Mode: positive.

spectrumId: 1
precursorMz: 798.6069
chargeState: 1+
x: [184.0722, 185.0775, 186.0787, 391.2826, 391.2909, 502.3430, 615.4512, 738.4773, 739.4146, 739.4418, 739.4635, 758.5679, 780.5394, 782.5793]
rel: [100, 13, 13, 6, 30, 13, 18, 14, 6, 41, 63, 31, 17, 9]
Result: Formula only (level 4): ion C45H85NO8P+; adduct uncertain. It comes off at 6.3 min.
Peak assignments: 184.0722: C9H12O4+• | 391.2826: C24H39O4+ | 758.5679: C42H81NO8P+ (C3H4 lost)

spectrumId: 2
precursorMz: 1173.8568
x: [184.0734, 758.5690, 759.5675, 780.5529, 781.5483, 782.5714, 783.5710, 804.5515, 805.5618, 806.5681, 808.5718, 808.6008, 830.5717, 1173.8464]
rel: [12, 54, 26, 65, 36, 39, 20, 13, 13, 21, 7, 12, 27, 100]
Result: Not annotated. It comes off at 6.3 min.

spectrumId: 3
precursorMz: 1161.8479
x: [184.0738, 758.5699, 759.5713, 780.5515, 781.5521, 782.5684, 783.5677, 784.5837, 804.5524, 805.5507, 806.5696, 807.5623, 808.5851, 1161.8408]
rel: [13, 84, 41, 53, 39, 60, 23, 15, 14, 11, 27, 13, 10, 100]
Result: No confident match or formula. It comes off at 6.3 min.

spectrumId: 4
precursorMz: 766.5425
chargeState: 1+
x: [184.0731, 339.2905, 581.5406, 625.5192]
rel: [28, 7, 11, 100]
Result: Composition C43H77NO8P+; not identified further. Likely class: Glycerophospholipids. It comes off at 6.5 min.
Peak assignments: 184.0731: C5H15NO4P+ | 339.2905: C21H39O3+ | 625.5192: C41H69O4+ (C2H8NO4P lost)

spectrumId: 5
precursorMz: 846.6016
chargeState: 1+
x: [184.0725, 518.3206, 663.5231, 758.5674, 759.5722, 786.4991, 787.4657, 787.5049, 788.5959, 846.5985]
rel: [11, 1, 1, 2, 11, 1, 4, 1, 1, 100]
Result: Formula only (level 4): ion C49H85NO8P+; adduct uncertain. It comes off at 6.6 min.
Peak assignments: 184.0725: C5H15NO4P+ | 759.5722: C46H80O6P+ (C3H5NO2 lost) | 788.5959: C47H83NO6P+ (C2H2O2 lost) | 846.5985: C49H85NO8P+ precursor

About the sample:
Sample origin: Rattus norvegicus
Material: plasma
Method: RP LC-QTOF
Study: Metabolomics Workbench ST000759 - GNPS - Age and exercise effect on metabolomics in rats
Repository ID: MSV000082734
